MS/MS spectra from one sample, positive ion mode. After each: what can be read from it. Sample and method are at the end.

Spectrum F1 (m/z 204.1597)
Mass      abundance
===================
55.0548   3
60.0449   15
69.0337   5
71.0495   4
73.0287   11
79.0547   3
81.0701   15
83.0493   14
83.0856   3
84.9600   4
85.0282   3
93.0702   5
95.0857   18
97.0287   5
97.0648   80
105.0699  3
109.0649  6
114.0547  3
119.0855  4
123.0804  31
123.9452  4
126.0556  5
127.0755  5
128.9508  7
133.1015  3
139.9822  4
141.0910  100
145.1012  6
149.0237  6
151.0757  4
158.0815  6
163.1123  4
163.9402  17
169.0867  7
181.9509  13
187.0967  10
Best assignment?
Likely formula C10H18O3 ([M+NH4]+, ion C10H22NO3+). RT 505 s.
Annotated peaks: 69.0337: C4H5O+; 73.0287: C3H5O2+; 81.0701: C6H9+; 83.0493: C5H7O+; 93.0702: C7H9+; 95.0857: C7H11+; 97.0287: C5H5O2+; 97.0648: C6H9O+; 109.0649: C7H9O+; 127.0755: C7H11O2+; 141.0910: C8H13O2+

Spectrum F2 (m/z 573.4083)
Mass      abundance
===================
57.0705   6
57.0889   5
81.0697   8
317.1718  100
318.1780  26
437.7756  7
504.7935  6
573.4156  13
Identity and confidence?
Likely formula C33H58O6 ([M+Na]+, ion C33H58NaO6+). RT 345 s.
Annotated peaks: 57.0705: C4H9+; 81.0697: C6H9+; 317.1718: C17H26NaO4+; 573.4156: precursor

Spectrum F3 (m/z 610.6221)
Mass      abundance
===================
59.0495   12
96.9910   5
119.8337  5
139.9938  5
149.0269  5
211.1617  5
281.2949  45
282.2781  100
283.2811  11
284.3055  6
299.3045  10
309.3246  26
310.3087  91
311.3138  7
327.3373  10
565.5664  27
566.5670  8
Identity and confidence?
Composition C38H80N3O2+; not identified further. Another ion of the same compound would help confirm this. RT 372 s.
Annotated peaks: 59.0495: C3H7O+; 281.2949: C18H37N2+; 282.2781: C18H36NO+; 284.3055: C17H38N3+; 299.3045: C18H39N2O+; 309.3246: C20H41N2+; 310.3087: C20H40NO+; 327.3373: C20H43N2O+; 565.5664: C36H73N2O2+

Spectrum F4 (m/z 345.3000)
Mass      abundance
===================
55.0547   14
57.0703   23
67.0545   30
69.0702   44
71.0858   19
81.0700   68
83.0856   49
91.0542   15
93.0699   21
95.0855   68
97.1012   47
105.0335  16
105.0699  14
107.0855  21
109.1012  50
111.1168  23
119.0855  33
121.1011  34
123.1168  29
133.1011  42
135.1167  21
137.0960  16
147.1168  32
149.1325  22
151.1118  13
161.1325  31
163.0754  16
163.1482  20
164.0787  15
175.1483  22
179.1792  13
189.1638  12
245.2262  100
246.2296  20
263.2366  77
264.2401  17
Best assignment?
Likely formula C20H40O4 ([M+H]+, ion C20H41O4+). Likely class: Fatty Acyls. RT 270 s.
Annotated peaks: 55.0547: C4H7+; 57.0703: C4H9+; 67.0545: C5H7+; 69.0702: C5H9+; 71.0858: C5H11+; 81.0700: C6H9+; 83.0856: C6H11+; 91.0542: C7H7+; 93.0699: C7H9+; 95.0855: C7H11+; 97.1012: C7H13+; 105.0699: C8H9+; 107.0855: C8H11+; 109.1012: C8H13+; 111.1168: C8H15+; 119.0855: C9H11+; 123.1168: C9H15+; 135.1167: C10H15+; 137.0960: C9H13O+; 147.1168: C11H15+; 149.1325: C11H17+; 151.1118: C10H15O+; 161.1325: C12H17+; 163.1482: C12H19+; 175.1483: C13H19+; 179.1792: C13H23+; 189.1638: C14H21+; 245.2262: C18H29+; 263.2366: C18H31O+
Chance of each structure for C20H40O4 [M+H]+: ethyl 10,18-dihydroxyoctadecanoate, CCOC(=O)CCCCCCCCC(O)CCCCCCCCO 9%; ethyl 9,18-dihydroxyoctadecanoate, CCOC(=O)CCCCCCCC(O)CCCCCCCCCO 7%; none of these 84%

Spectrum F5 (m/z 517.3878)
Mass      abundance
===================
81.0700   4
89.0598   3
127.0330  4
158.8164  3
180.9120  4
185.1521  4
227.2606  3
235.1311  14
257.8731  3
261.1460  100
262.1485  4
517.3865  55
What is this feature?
Likely formula C30H54O5 ([M+Na]+, ion C30H54NaO5+). RT 338 s.
Annotated peaks: 261.1460: C14H22NaO3+; 517.3865: precursor

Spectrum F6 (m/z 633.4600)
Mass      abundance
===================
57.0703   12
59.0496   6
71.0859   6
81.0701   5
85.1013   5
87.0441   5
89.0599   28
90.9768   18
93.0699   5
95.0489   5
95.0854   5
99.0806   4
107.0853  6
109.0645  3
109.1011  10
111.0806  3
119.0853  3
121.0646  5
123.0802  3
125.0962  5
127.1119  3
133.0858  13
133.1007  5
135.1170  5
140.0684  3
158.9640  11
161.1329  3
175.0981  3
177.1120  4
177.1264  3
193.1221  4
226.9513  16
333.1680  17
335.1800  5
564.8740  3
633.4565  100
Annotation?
Likely formula C32H66O10 ([M+Na]+, ion C32H66NaO10+). Likely class: Organooxygen compounds. Another ion of the same compound would help confirm this. RT 291 s.
Annotated peaks: 57.0703: C4H9+; 59.0496: C3H7O+; 71.0859: C5H11+; 81.0701: C6H9+; 85.1013: C6H13+; 87.0441: C4H7O2+; 89.0599: C4H9O2+; 93.0699: C7H9+; 95.0489: C6H7O+; 95.0854: C7H11+; 99.0806: C6H11O+; 107.0853: C8H11+; 109.0645: C7H9O+; 109.1011: C8H13+; 111.0806: C7H11O+; 119.0853: C9H11+; 121.0646: C8H9O+; 127.1119: C8H15O+; 135.1170: C10H15+; 161.1329: C12H17+; 177.1120: C8H17O4+; 193.1221: C12H17O2+; 633.4565: precursor

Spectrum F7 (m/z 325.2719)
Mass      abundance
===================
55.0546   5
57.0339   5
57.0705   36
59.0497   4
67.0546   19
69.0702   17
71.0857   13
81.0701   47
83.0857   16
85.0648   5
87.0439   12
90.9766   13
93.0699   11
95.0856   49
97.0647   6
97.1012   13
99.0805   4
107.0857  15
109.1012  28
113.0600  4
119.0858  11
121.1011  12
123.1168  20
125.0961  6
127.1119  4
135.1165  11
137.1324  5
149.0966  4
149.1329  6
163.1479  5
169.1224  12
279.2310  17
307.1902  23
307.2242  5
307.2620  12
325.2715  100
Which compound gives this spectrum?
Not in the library, but it fragments like FA 18:1 offset by +42.0106 = +C2H2O. Likely C20H36O3, observed as [M+H]+. The scaffold is a hypothesis. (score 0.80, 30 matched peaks). RT 305 s.
Annotated peaks: 55.0546: C4H7+; 57.0339: C3H5O+; 57.0705: C4H9+; 67.0546: C5H7+; 69.0702: C5H9+; 71.0857: C5H11+; 81.0701: C6H9+; 83.0857: C6H11+; 85.0648: C5H9O+; 93.0699: C7H9+; 95.0856: C7H11+; 97.0647: C6H9O+; 97.1012: C7H13+; 99.0805: C6H11O+; 107.0857: C8H11+; 109.1012: C8H13+; 113.0600: C6H9O2+; 119.0858: C9H11+; 123.1168: C9H15+; 127.1119: C8H15O+; 135.1165: C10H15+; 137.1324: C10H17+; 149.1329: C11H17+; 163.1479: C12H19+; 169.1224: C10H17O2+; 307.2620: C20H35O2+; 325.2715: precursor

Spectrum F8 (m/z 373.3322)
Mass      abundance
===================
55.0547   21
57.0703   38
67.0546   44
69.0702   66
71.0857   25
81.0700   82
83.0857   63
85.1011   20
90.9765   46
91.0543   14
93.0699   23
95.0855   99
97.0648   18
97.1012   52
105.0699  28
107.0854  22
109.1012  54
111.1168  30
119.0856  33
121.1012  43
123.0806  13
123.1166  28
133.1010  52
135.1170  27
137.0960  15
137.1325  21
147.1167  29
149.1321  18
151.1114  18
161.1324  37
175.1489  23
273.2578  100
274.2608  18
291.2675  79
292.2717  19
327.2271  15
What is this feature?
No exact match. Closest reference: MG 24:1 ([M+H]+ 441.3938), shifted by -68.0626 (-C5H8). So [M+H]+ of C22H44O4. Treat the relationship as a lead only. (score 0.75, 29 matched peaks). RT 296 s.
Annotated peaks: 55.0547: C4H7+; 57.0703: C4H9+; 67.0546: C5H7+; 69.0702: C5H9+; 71.0857: C5H11+; 81.0700: C6H9+; 83.0857: C6H11+; 85.1011: C6H13+; 91.0543: C7H7+; 93.0699: C7H9+; 95.0855: C7H11+; 97.0648: C6H9O+; 97.1012: C7H13+; 105.0699: C8H9+; 107.0854: C8H11+; 109.1012: C8H13+; 111.1168: C8H15+; 119.0856: C9H11+; 123.1166: C9H15+; 135.1170: C10H15+; 137.1325: C10H17+; 147.1167: C11H15+; 149.1321: C11H17+; 161.1324: C12H17+; 175.1489: C13H19+

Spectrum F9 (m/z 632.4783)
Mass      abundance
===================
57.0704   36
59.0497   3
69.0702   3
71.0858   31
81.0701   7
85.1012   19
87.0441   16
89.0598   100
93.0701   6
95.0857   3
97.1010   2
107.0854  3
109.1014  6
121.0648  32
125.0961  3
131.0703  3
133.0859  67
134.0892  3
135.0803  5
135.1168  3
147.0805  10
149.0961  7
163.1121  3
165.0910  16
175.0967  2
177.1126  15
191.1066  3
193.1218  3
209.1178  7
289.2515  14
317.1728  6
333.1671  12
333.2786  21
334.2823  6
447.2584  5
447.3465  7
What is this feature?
Likely formula C34H62O9 ([M+NH4]+, ion C34H66NO9+). RT 297 s.
Annotated peaks: 57.0704: C4H9+; 71.0858: C5H11+; 81.0701: C6H9+; 85.1012: C6H13+; 87.0441: C4H7O2+; 93.0701: C7H9+; 109.1014: C8H13+; 121.0648: C8H9O+; 147.0805: C10H11O+; 165.0910: C10H13O2+; 209.1178: C12H17O3+; 289.2515: C20H33O+; 317.1728: C19H25O4+; 333.1671: C19H25O5+; 333.2786: C22H37O2+; 447.2584: C22H39O9+

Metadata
Species: Homo sapiens
Acquired on: Q Exactive
Extract: ethanol-water (9:1)
Method: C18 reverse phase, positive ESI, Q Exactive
Time: day 3
Material: oral cavity swab
